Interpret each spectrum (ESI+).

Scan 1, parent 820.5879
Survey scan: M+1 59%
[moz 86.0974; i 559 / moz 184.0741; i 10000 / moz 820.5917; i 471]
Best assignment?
Ion formula C47H83NO8P+; adduct and structure open. Likely class: Glycerophospholipids. Elutes at 9.3 min. Energy setting: 25.
Fragment ions: 820.5917: C47H83NO8P+ (precursor); 184.0741: C5H15NO4P+; 86.0974: C5H12N+

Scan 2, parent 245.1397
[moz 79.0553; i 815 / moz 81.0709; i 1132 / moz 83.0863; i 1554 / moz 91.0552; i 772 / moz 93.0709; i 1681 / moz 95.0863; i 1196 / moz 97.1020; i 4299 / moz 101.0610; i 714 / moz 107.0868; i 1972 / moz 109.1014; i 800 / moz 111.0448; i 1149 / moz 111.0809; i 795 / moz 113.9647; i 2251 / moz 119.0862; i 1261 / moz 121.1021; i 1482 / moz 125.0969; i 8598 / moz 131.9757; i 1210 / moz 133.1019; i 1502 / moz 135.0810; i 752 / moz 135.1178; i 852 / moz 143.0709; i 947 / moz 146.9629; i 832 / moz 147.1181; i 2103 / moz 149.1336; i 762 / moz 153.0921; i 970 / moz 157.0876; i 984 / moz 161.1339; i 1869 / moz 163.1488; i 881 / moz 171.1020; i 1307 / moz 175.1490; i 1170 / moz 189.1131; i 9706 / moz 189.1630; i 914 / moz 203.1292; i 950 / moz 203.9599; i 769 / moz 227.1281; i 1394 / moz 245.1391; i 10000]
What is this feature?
Ion formula C12H21O5+; adduct and structure open. Elutes at 5.1 min. Energy setting: 25.
Fragment ions: 245.1391: C12H21O5+ (precursor); 203.1292: C10H19O4+ loss of C2H2O; 189.1131: C9H17O4+ loss of C3H4O; 157.0876: C8H13O3+ loss of C4H8O2; 153.0921: C9H13O2+ loss of C3H8O3; 149.1336: C11H17+ loss of CH4O5; 147.1181: C11H15+ loss of CH6O5; 143.0709: C7H11O3+; 135.1178: C10H15+; 135.0810: C9H11O+; 133.1019: C10H13+; 125.0969: C8H13O+; 119.0862: C9H11+; 111.0809: C7H11O+; 111.0448: C6H7O2+; 109.1014: C8H13+; 107.0868: C8H11+; 101.0610: C5H9O2+; 97.1020: C7H13+; 95.0863: C7H11+; 93.0709: C7H9+; 91.0552: C7H7+; 83.0863: C6H11+; 81.0709: C6H9+; 79.0553: C6H7+

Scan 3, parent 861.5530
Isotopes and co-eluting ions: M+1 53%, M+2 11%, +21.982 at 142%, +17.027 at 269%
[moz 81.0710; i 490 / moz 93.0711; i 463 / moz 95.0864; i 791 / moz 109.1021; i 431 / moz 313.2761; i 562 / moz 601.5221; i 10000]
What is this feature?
Ion C45H82O13P+, likely [M+H]+ of C45H81O13P; structure open. Likely class: Glycerophospholipids. Elutes at 8.4 min. Energy setting: 25.
Fragment ions: 601.5221: C39H69O4+; 313.2761: C19H37O3+; 109.1021: C8H13+; 95.0864: C7H11+; 93.0711: C7H9+; 81.0710: C6H9+

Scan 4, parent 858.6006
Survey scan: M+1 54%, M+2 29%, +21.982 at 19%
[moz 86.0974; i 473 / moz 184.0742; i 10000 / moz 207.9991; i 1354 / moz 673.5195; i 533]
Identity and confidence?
phosphatidylcholine; PC 42:8; C50H84NO8P; [M+H]+. Elutes at 9.0 min. Energy setting: 25.
Fragment ions: 184.0742: C5H15NO4P+; 86.0974: C5H12N+

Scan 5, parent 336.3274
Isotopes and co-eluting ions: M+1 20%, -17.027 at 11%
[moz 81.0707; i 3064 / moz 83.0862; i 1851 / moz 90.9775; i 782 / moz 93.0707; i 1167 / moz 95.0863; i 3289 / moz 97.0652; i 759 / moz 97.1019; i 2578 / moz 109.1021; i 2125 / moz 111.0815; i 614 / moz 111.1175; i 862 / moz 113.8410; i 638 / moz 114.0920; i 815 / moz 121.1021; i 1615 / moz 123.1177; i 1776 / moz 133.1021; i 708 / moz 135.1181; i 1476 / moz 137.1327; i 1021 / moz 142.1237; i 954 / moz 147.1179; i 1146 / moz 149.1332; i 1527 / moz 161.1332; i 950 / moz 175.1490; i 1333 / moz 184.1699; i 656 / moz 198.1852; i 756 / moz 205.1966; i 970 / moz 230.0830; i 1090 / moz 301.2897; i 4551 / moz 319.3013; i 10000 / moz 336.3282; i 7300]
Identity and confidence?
Ion formula C22H42NO+; adduct and structure open. Elutes at 5.0 min. Energy setting: 25.
Fragment ions: 336.3282: C22H42NO+ (precursor); 319.3013: C22H39O+ loss of NH3; 205.1966: C15H25+; 175.1490: C13H19+; 161.1332: C12H17+; 149.1332: C11H17+; 147.1179: C11H15+; 142.1237: C8H16NO+; 137.1327: C10H17+; 135.1181: C10H15+; 133.1021: C10H13+; 123.1177: C9H15+; 114.0920: C6H12NO+; 111.1175: C8H15+; 111.0815: C7H11O+; 109.1021: C8H13+; 97.1019: C7H13+; 97.0652: C6H9O+; 95.0863: C7H11+; 93.0707: C7H9+; 83.0862: C6H11+; 81.0707: C6H9+

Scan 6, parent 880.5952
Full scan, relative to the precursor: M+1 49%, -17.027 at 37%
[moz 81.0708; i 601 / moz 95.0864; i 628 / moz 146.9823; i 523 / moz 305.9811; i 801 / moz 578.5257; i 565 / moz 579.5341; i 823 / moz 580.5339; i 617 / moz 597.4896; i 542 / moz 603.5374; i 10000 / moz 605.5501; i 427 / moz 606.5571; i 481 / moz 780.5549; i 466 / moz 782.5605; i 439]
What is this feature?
Ion C45H87NO13P+, likely [M+NH4]+ of C45H83O13P; structure open. Likely class: Glycerophospholipids. Elutes at 9.3 min. Energy setting: 25.
Fragment ions: 782.5605: C40H81NO11P+ loss of C5H6O2; 603.5374: C39H71O4+; 597.4896: C32H70O7P+; 580.5339: C36H70NO4+; 95.0864: C7H11+; 81.0708: C6H9+

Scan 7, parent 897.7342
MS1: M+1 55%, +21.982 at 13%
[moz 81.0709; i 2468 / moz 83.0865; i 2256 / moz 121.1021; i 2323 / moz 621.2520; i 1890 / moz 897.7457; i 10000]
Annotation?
Best ion formula, uncertain: C55H102KO6+. Elutes at 6.9 min. Energy setting: 25.
Fragment ions: 897.7457: C55H102KO6+ (precursor); 83.0865: C6H11+; 81.0709: C6H9+

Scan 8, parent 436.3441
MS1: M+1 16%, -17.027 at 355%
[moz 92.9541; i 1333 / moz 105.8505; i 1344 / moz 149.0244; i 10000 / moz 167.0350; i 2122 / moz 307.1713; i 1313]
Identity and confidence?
Ion formula C26H46NO4+; adduct and structure open. Likely class: Benzene and substituted derivatives. Elutes at 6.2 min. Energy setting: 25.
Fragment ions: 167.0350: C8H7O4+; 149.0244: C8H5O3+
Chance of each structure for C26H42O4 [M+NH4]+: Dinonyl phthalate, CCCCCCCCCOC(=O)c1ccccc1C(=O)OCCCCCCCCC 0.24; 2-octadecoxycarbonylbenzoic acid, CCCCCCCCCCCCCCCCCCOC(=O)c1ccccc1C(=O)O 0.09; Octyl decyl phthalate, CCCCCCCCCCOC(=O)c1ccccc1C(=O)OCCCCCCCC 0.06; bis(2-ethylheptyl) benzene-1,2-dicarboxylate, CCCCCC(CC)COC(=O)c1ccccc1C(=O)OCC(CC)CCCCC 0.04; 2-(11-methylheptadecoxycarbonyl)benzoic acid, CCCCCCC(C)CCCCCCCCCCOC(=O)c1ccccc1C(=O)O 0.04; something else 0.53

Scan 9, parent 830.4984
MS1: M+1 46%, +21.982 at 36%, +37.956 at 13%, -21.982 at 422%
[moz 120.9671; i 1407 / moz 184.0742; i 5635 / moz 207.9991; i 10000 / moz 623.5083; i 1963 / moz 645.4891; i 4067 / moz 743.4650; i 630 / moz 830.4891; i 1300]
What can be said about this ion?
Ion C44H74NNaO10P+, likely [M+Na]+ of C44H74NO10P; structure open. Likely class: Glycerophospholipids. Elutes at 7.7 min. Energy setting: 25.
Fragment ions: 207.9991: C3H8NNaO6P+

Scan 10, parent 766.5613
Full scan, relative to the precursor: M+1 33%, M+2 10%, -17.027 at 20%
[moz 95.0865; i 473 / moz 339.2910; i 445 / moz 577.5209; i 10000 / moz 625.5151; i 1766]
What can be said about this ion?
Fragments are those of a phosphatidylglycerol (or its isomer BMP). Mass fits PG 34:1, C40H77O10P, as [M+NH4]+. Elutes at 9.2 min. Energy setting: 25.
Fragment ions: 339.2910: C21H39O3+; 95.0865: C7H11+

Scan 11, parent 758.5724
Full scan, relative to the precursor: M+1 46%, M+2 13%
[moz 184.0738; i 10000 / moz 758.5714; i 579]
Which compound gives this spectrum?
Ion formula C42H81NO8P+; adduct and structure open. Likely class: Glycerophospholipids. Elutes at 9.2 min. Energy setting: 25.
Fragment ions: 758.5714: C42H81NO8P+ (precursor); 184.0738: C9H12O4+•

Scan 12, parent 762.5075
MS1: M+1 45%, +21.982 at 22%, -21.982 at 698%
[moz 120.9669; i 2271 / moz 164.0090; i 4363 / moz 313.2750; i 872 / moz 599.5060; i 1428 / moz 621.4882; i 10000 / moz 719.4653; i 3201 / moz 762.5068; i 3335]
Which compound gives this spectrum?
Ion C41H74NNaO8P+, likely [M+Na]+ of C41H74NO8P; structure open. Likely class: Glycerophospholipids. Elutes at 9.4 min. Energy setting: 25.
Fragment ions: 762.5068: C41H74NNaO8P+ (precursor); 621.4882: C39H66NaO4+; 164.0090: C2H8NNaO4P+

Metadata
Species: Mus musculus
Mass spectrometer: Thermo Q Exactive Plus Orbitrap
Study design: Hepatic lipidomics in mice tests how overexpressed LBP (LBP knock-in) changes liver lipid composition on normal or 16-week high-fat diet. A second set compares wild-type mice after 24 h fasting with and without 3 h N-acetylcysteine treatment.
Time: 16 weeks
Method: positive mode, reversed phase C18
Genotype: LBP overexpression knock-in (LBP KI/KI)
Material: liver
Treatment: high-fat diet
Data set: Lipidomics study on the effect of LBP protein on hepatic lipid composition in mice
